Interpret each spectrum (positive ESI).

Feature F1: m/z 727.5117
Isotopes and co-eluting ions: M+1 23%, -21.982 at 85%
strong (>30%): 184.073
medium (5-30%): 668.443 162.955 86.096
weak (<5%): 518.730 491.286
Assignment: No confident match or formula. Retention time: 906 s. Collision energy 27.5.

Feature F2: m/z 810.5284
strong (>30%): 184.073
medium (5-30%): 669.482 [C38H70O7P+ loss of C6H7NO3] 502.329 [C26H49NO6P+] 339.290 [C21H39O3+] 186.077 185.077 164.008 120.966 86.096 [C5H12N+]
weak (<5%): 670.491 647.498 625.513 125.000 121.101 109.101 105.070 104.107 95.085 93.069 81.070 [C6H9+] 79.054 67.054
Assignment: The ion is C44H77NO10P+. Likely class: Glycerophospholipids. Retention time: 924 s. Collision energy 27.5.
Structure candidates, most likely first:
  0.10 CCCCCCCCCCCCCCCC(=O)OCC(COP(=O)([O-])OCC[N+](C)(C)C)OC(=O)CCCC=CCC1C=CC(=O)C1=CC1OC1CCCCC as [M+H]+
  0.09 CCCCCC(=O)C=CC=CCCCCCCCC(=O)OCC(COP(=O)(O)OCC[N+](C)(C)C)OC(=O)CCCCCCCCc1oc(CCC)c(C)c1C as [M+H]+
  0.07 CCC=CCC(O)C=CC=CCCCCCCCC(=O)OC(COC(=O)CCCCCCCCc1oc(CCC)c(C)c1C)COP(=O)(O)OCC[N+](C)(C)C as [M+H]+
  0.07 CCC=CCC=CC=CC(O)CCCCCCCC(=O)OC(COC(=O)CCCCCCCCc1oc(CCC)c(C)c1C)COP(=O)(O)OCC[N+](C)(C)C as [M+H]+
  0.07 CCCCCC=CC=CC(=O)CCCCCCCC(=O)OCC(COP(=O)(O)OCC[N+](C)(C)C)OC(=O)CCCCCCCCc1oc(CCC)c(C)c1C as [M+H]+
  0.60 not listed

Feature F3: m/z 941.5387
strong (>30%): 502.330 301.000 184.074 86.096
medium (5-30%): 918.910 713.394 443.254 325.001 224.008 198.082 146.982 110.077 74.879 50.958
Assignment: No annotation. Retention time: 920 s. Collision energy 27.5.

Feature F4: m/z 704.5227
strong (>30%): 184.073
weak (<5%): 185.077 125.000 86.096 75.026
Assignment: Level 3: PC 30:1 | C38H74NO8P | [M+H]+. Only the total of carbons and double bonds is known. Retention time: 929 s. Collision energy 27.5.

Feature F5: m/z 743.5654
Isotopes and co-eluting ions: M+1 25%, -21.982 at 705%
strong (>30%): 560.500 [C34H67NNaO3+ loss of C5H14NO4P]
medium (5-30%): 684.493 [C36H72NNaO7P+ loss of C3H9N] 195.003 184.072 146.981 [C2H5NaO4P+] 86.096 [C5H12N+]
weak (<5%): 538.519 401.826 185.078 107.051 60.045 51.900
Assignment: Lipid SM 34:0;O3 (C39H81N2O7P, [M+Na]+); chains and positions are not fixed. Retention time: 910 s. Collision energy 27.5.

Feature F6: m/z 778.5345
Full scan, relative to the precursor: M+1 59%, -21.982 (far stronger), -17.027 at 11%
strong (>30%): 595.468 146.981 [C2H5NaO4P+] 86.096 [C5H12N+]
medium (5-30%): 719.460 [C39H69NaO8P+ loss of C3H9N] 573.486 184.073
weak (<5%): 778.536 [C42H78NNaO8P+ (precursor)] 465.241 263.236 188.007 164.992 135.117 123.117 121.101 109.101 95.085 83.085 81.070 67.054
Assignment: Ion C42H78NNaO8P+, likely [M+Na]+ of C42H78NO8P; structure open. Likely class: Glycerophospholipids. Retention time: 905 s. Collision energy 27.5.

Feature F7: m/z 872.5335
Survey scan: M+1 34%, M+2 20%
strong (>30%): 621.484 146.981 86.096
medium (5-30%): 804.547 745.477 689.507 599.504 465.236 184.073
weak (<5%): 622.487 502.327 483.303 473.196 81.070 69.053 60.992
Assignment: Unknown. Retention time: 915 s. Collision energy 27.5.

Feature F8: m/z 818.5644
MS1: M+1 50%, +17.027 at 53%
strong (>30%): 184.073
medium (5-30%): 86.096 [C5H12N+]
weak (<5%): 185.077 146.982 125.000
Assignment: The ion is C47H81NO8P+. Likely class: Glycerophospholipids. Retention time: 898 s. Collision energy 27.5.

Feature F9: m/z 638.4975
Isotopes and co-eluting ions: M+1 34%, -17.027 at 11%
strong (>30%): 365.231 [C21H33O5+]
medium (5-30%): 621.471 [C37H65O7+ loss of NH3] 291.195 [C18H27O3+] 273.184 [C18H25O2+] 263.200 [C17H27O2+]
weak (<5%): 366.235 309.204 255.174 245.189 227.179 175.111 145.101 135.117 133.101 121.101 [C9H13+] 109.101 95.085 83.085 81.070 71.085 67.054 57.070
Assignment: Ion C37H68NO7+, likely [M+NH4]+ of C37H64O7; structure open. Retention time: 912 s. Collision energy 27.5.

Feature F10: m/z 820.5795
strong (>30%): 184.073
medium (5-30%): 185.077
weak (<5%): 186.078 125.000 86.096 [C5H12N+]
Assignment: The ion is C47H83NO8P+. Retention time: 896 s. Collision energy 27.5.

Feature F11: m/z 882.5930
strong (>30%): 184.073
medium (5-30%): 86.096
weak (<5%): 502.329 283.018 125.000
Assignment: Unassigned. Retention time: 921 s. Collision energy 27.5.

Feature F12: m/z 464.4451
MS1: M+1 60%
strong (>30%): 222.221 [C15H28N+]
medium (5-30%): 240.232 [C15H30NO+] 210.221 [C14H28N+]
weak (<5%): 242.248 171.138
Assignment: The ion is C30H58NO2+. Likely class: Sphingolipids. Retention time: 904 s. Collision energy 27.5.

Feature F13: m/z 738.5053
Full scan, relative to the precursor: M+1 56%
strong (>30%): 597.487 [C39H65O4+ loss of C2H8NO4P] 311.257 [C19H35O3+] 184.073
medium (5-30%): 237.221 [C16H29O+] 203.179 [C15H23+] 135.117 [C10H15+] 133.101 [C10H13+] 123.116 [C9H15+] 121.101 [C9H13+] 119.085 [C9H11+] 109.101 [C8H13+] 107.085 [C8H11+] 105.070 [C8H9+] 97.101 [C7H13+] 95.085 [C7H11+] 93.070 [C7H9+] 91.054 [C7H7+] 83.085 [C6H11+] 81.070 [C6H9+] 79.054 [C6H7+] 69.070 [C5H9+] 67.054 [C5H7+]
Assignment: The ion is C41H73NO8P+. Retention time: 919 s. Collision energy 27.5.

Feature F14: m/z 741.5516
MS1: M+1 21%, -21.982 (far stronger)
strong (>30%): 682.477 [C36H70NNaO7P+ loss of C3H9N] 558.485 [C34H65NNaO3+ loss of C5H14NO4P]
medium (5-30%): 184.073 146.982 [C2H5NaO4P+] 86.096 [C5H12N+]
weak (<5%): 741.553 [C39H79N2NaO7P+ (precursor)] 623.505 604.236 600.502 559.488 481.702 340.003 289.250 62.054 62.051
Assignment: Ion C39H79N2NaO7P+, likely [M+Na]+ of C39H79N2O7P; structure open. Likely class: Sphingolipids. Retention time: 931 s. Collision energy 27.5.

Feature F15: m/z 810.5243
strong (>30%): 186.077 185.077 184.073
medium (5-30%): 625.518 339.289 [C21H39O3+] 187.081 86.096 [C5H12N+]
weak (<5%): 669.483 203.179 164.008 133.101 121.101 120.966 119.085 109.101 95.085 [C7H11+] 93.070 91.054 83.085 81.070 69.070 67.054
Assignment: The ion is C44H77NO10P+. Likely class: Glycerophospholipids. Retention time: 895 s. Collision energy 27.5.
Structure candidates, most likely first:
  0.10 CCCCCCCCCCCCCCCC(=O)OCC(COP(=O)([O-])OCC[N+](C)(C)C)OC(=O)CCCC=CCC1C=CC(=O)C1=CC1OC1CCCCC as [M+H]+
  0.09 CCCCCC(=O)C=CC=CCCCCCCCC(=O)OCC(COP(=O)(O)OCC[N+](C)(C)C)OC(=O)CCCCCCCCc1oc(CCC)c(C)c1C as [M+H]+
  0.07 CCC=CCC(O)C=CC=CCCCCCCCC(=O)OC(COC(=O)CCCCCCCCc1oc(CCC)c(C)c1C)COP(=O)(O)OCC[N+](C)(C)C as [M+H]+
  0.07 CCC=CCC=CC=CC(O)CCCCCCCC(=O)OC(COC(=O)CCCCCCCCc1oc(CCC)c(C)c1C)COP(=O)(O)OCC[N+](C)(C)C as [M+H]+
  0.07 CCCCCC=CC=CC(=O)CCCCCCCC(=O)OCC(COP(=O)(O)OCC[N+](C)(C)C)OC(=O)CCCCCCCCc1oc(CCC)c(C)c1C as [M+H]+
  0.60 not listed

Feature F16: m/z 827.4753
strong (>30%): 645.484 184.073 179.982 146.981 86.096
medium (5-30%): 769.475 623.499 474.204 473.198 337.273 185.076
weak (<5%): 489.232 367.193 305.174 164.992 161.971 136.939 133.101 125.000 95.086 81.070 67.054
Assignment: No annotation. Retention time: 901 s. Collision energy 27.5.

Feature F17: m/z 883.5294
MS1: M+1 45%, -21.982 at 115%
strong (>30%): 283.018 [C6H13NaO9P+]
medium (5-30%): 601.518
weak (<5%): 641.509 623.499 441.238 265.009 203.052 184.073 121.101 109.101 97.101 95.085 83.085 81.070 69.070 67.054
Assignment: Ion C45H81NaO13P+, likely [M+Na]+ of C45H81O13P; structure open. Likely class: Glycerophospholipids. Retention time: 898 s. Collision energy 27.5.

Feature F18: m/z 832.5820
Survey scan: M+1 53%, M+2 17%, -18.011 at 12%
strong (>30%): 184.073
weak (<5%): 185.076 124.999 86.096 [C5H12N+]
Assignment: The ion is C46H84NNaO8P+. Likely class: Glycerophospholipids. Another ion of the same compound would help confirm this. Retention time: 927 s. Collision energy 27.5.

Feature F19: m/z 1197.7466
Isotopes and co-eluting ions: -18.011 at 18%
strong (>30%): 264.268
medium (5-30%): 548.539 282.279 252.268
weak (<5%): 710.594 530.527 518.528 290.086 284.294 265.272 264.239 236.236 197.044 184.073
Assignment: Unknown. Retention time: 931 s. Collision energy 27.5.

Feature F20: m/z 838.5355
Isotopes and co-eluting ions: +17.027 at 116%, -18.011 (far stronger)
strong (>30%): 697.515 184.073 93.070 [C7H9+] 91.054 [C7H7+] 67.054 [C5H7+]
medium (5-30%): 542.716 317.364 263.055 185.077 157.101 [C12H13+] 147.117 [C11H15+] 133.101 [C10H13+] 131.085 [C10H11+] 121.101 [C9H13+] 119.085 [C9H11+] 117.070 [C9H9+] 107.086 [C8H11+] 105.070 [C8H9+] 95.085 [C7H11+] 86.096 [C5H12N+] 81.070 [C6H9+] 79.054 [C6H7+]
Assignment: The ion is C49H77NO8P+. Likely class: Glycerophospholipids. Retention time: 928 s. Collision energy 27.5.

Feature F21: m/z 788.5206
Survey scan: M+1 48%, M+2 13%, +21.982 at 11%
strong (>30%): 647.502 [C43H67O4+ loss of C2H8NO4P] 95.085 [C7H11+] 81.070 [C6H9+] 67.054 [C5H7+]
medium (5-30%): 263.236 [C18H31O+] 184.073 161.132 [C12H17+] 147.116 [C11H15+] 145.101 [C11H13+] 133.101 [C10H13+] 131.085 [C10H11+] 123.117 [C9H15+] 121.101 [C9H13+] 119.085 [C9H11+] 117.070 [C9H9+] 109.101 [C8H13+] 107.085 [C8H11+] 105.070 [C8H9+] 93.070 [C7H9+] 91.054 [C7H7+] 79.054 [C6H7+] 69.070 [C5H9+]
Assignment: The ion is C45H75NO8P+. Likely class: Glycerophospholipids. Retention time: 901 s. Collision energy 27.5.

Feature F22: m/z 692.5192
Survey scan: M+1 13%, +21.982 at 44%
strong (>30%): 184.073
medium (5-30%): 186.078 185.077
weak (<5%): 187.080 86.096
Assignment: Lipid: PC 29:0 (C37H74NO8P, [M+H]+). Sum composition; the individual chains are not resolved. Retention time: 906 s. Collision energy 27.5.

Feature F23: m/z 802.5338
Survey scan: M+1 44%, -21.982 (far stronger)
strong (>30%): 619.468 184.073 146.981 [C2H5NaO4P+] 86.096 [C5H12N+]
medium (5-30%): 743.461 [C41H69NaO8P+ loss of C3H9N] 597.487 [C39H65O4+] 487.222 [C25H37NaO6P+] 313.273 [C19H37O3+]
weak (<5%): 802.531 [C44H78NNaO8P+ (precursor)] 620.465 441.238 201.164 185.076 164.992 162.955 95.085 93.070 91.054 83.085 81.070 [C6H9+] 71.073 57.070
Assignment: The ion is C44H78NNaO8P+. Retention time: 906 s. Collision energy 27.5.

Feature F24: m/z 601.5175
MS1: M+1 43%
strong (>30%): 601.518 [C39H69O4+ (precursor)] 135.117 [C10H15+] 123.117 [C9H15+] 121.101 [C9H13+] 109.101 [C8H13+] 97.101 [C7H13+] 95.085 [C7H11+] 83.085 [C6H11+] 81.070 [C6H9+] 69.070 [C5H9+] 67.054 [C5H7+]
medium (5-30%): 265.251 [C18H33O+] 263.236 [C18H31O+] 149.132 [C11H17+] 137.132 [C10H17+] 133.101 [C10H13+] 111.117 [C8H15+] 107.085 [C8H11+] 93.070 [C7H9+] 79.054 [C6H7+] 57.070 [C4H9+] 55.055 [C4H7+]
Assignment: The ion is C39H69O4+. Retention time: 898 s. Collision energy 27.5.

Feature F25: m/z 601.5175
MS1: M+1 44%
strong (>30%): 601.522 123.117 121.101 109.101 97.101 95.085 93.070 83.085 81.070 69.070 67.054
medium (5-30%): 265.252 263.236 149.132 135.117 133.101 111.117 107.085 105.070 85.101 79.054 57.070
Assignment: Unknown. Retention time: 910 s. Collision energy 27.5.

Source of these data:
MS platform: Thermo Q Exactive Orbitrap
Sample: method: positive mode; run type: pooled QC; material: Heart; genotype: CHCHD10 S55L Het; chromatography: Reversed phase; Imtakt Cadenza CD-C18 (150 x 2.1mm, 3um)
Dataset: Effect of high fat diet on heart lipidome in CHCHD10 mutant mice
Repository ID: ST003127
